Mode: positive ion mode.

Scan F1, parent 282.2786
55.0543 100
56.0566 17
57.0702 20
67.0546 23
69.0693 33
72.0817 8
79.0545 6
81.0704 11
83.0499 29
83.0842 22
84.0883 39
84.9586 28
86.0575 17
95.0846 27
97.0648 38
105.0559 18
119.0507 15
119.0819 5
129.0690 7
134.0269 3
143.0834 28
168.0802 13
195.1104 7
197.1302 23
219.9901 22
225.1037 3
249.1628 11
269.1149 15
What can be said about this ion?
The ion is C18H36NO+. Confidence 0.98. It comes off at 770 s.
Peak assignments: 55.0543 C4H7+; 57.0702 C4H9+; 67.0546 C5H7+; 69.0693 C5H9+; 79.0545 C6H7+; 81.0704 C6H9+; 83.0499 C5H7O+; 95.0846 C7H11+; 97.0648 C6H9O+

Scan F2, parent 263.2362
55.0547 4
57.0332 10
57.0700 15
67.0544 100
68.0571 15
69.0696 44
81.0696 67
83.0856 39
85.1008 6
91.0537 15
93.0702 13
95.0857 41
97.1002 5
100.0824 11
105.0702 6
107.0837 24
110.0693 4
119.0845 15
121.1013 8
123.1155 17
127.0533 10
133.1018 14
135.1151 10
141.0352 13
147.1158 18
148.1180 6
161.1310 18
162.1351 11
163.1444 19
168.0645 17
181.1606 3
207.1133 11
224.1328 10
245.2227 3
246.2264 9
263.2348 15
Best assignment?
The ion is C18H31O+. Confidence 1.00. It comes off at 772 s.
Peak assignments: 55.0547 C4H7+; 57.0332 C3H5O+; 57.0700 C4H9+; 67.0544 C5H7+; 69.0696 C5H9+; 81.0696 C6H9+; 83.0856 C6H11+; 85.1008 C6H13+; 91.0537 C7H7+; 93.0702 C7H9+; 95.0857 C7H11+; 97.1002 C7H13+; 105.0702 C8H9+; 119.0845 C9H11+; 121.1013 C9H13+; 133.1018 C10H13+; 147.1158 C11H15+; 263.2348 C18H31O+ precursor

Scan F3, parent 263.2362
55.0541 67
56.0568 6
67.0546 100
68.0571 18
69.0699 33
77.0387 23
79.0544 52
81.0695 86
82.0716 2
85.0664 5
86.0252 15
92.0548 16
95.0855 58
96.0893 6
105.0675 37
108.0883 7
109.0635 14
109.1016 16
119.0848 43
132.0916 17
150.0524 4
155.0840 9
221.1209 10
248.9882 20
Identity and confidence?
The ion is C18H31O+. Confidence 1.00. It comes off at 775 s.
Peak assignments: 55.0541 C4H7+; 67.0546 C5H7+; 69.0699 C5H9+; 77.0387 C6H5+; 79.0544 C6H7+; 81.0695 C6H9+; 95.0855 C7H11+; 109.1016 C8H13+; 119.0848 C9H11+

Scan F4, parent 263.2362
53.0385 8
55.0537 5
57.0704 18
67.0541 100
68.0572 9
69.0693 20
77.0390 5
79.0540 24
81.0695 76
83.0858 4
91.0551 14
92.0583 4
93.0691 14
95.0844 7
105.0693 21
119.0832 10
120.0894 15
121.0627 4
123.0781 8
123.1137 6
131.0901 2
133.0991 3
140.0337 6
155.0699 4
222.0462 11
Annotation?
The ion is C18H31O+. Likely class: Fatty Acyls. Confidence 1.00. It comes off at 779 s.
Peak assignments: 53.0385 C4H5+; 55.0537 C4H7+; 57.0704 C4H9+; 67.0541 C5H7+; 69.0693 C5H9+; 77.0390 C6H5+; 79.0540 C6H7+; 81.0695 C6H9+; 83.0858 C6H11+; 91.0551 C7H7+; 93.0691 C7H9+; 95.0844 C7H11+; 105.0693 C8H9+

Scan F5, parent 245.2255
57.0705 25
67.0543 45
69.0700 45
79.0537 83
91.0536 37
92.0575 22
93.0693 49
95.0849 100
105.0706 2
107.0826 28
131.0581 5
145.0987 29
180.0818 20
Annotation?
The ion is C18H29+. Confidence 0.95. It comes off at 779 s.
Peak assignments: 57.0705 C4H9+; 67.0543 C5H7+; 69.0700 C5H9+; 79.0537 C6H7+; 91.0536 C7H7+; 93.0693 C7H9+; 95.0849 C7H11+

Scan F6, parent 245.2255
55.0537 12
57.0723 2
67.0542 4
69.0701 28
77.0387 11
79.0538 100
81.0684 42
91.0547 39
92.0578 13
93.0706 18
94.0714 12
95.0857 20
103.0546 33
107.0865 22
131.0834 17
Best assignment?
The ion is C18H29+. Confidence 0.98. It comes off at 781 s.
Peak assignments: 55.0537 C4H7+; 69.0701 C5H9+; 77.0387 C6H5+; 79.0538 C6H7+; 91.0547 C7H7+; 93.0706 C7H9+; 95.0857 C7H11+; 103.0546 C8H7+

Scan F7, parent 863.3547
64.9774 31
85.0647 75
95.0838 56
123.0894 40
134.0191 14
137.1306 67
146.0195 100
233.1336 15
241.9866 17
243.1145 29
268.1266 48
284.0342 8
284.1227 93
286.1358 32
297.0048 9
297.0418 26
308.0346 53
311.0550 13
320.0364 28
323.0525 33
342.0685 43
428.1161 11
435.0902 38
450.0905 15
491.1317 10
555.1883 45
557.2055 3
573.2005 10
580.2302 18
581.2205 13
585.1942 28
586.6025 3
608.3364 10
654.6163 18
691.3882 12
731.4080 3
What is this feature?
Not annotated. It comes off at 804 s.

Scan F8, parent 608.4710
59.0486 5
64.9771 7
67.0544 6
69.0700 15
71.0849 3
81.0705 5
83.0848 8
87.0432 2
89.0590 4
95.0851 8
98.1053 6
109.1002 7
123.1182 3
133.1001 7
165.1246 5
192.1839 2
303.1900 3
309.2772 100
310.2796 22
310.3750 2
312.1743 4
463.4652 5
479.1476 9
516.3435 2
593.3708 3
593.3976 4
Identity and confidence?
Ion C32H66NO9+, likely [M+NH4]+ of C32H62O9; structure open. Likely class: Fatty Acyls. Confidence 0.93. It comes off at 828 s.
Ranked candidates for C32H62O9 [M+NH4]+: CCCCCCCCC=CCCCCCCCC(=O)OCCOCCOCCOCCOCCOCCOCCO (in silico): 0.17; not listed: 0.83
Peak assignments: 59.0486 C3H7O+; 67.0544 C5H7+; 69.0700 C5H9+; 81.0705 C6H9+; 83.0848 C6H11+; 95.0851 C7H11+; 109.1002 C8H13+; 133.1001 C10H13+; 309.2772 C20H37O2+

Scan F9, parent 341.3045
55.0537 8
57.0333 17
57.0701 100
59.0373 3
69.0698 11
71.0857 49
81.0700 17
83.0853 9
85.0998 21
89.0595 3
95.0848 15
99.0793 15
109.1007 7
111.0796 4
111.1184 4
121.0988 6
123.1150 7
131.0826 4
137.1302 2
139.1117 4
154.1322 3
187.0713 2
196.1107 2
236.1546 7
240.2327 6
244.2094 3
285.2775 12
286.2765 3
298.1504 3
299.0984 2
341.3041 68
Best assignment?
The ion is C21H41O3+. Likely class: Glycerolipids. Confidence 1.00. It comes off at 836 s.
Peak assignments: 55.0537 C4H7+; 57.0333 C3H5O+; 57.0701 C4H9+; 69.0698 C5H9+; 71.0857 C5H11+; 81.0700 C6H9+; 83.0853 C6H11+; 95.0848 C7H11+; 99.0793 C6H11O+; 109.1007 C8H13+; 111.0796 C7H11O+; 285.2775 C18H37O2+ (loss of C3H4O); 341.3041 C21H41O3+ precursor

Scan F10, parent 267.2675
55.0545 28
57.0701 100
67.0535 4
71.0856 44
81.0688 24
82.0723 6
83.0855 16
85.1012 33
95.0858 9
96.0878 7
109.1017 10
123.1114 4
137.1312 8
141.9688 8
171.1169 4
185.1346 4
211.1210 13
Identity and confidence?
The ion is C18H35O+. Likely class: Fatty Acyls. Confidence 1.00. It comes off at 838 s.
Peak assignments: 55.0545 C4H7+; 57.0701 C4H9+; 71.0856 C5H11+; 81.0688 C6H9+; 83.0855 C6H11+; 85.1012 C6H13+; 95.0858 C7H11+; 109.1017 C8H13+

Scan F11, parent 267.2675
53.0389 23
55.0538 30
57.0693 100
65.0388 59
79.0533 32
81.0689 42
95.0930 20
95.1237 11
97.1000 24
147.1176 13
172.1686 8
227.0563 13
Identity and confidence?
The ion is C18H35O+. Confidence 0.91. It comes off at 838 s.
Peak assignments: 53.0389 C4H5+; 55.0538 C4H7+; 57.0693 C4H9+; 65.0388 C5H5+; 79.0533 C6H7+; 81.0689 C6H9+

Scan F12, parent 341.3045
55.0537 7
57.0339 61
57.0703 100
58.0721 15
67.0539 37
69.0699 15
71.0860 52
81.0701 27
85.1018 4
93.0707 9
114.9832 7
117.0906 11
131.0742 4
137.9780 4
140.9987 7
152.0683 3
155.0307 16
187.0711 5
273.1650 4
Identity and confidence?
The ion is C21H41O3+. Confidence 1.00. It comes off at 840 s.
Peak assignments: 55.0537 C4H7+; 57.0339 C3H5O+; 57.0703 C4H9+; 67.0539 C5H7+; 69.0699 C5H9+; 71.0860 C5H11+; 81.0701 C6H9+; 85.1018 C6H13+; 93.0707 C7H9+; 117.0906 C6H13O2+

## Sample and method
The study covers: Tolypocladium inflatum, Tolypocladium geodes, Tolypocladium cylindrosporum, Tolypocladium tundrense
MS platform: 6545 Q-TOF LC/MS
Preparation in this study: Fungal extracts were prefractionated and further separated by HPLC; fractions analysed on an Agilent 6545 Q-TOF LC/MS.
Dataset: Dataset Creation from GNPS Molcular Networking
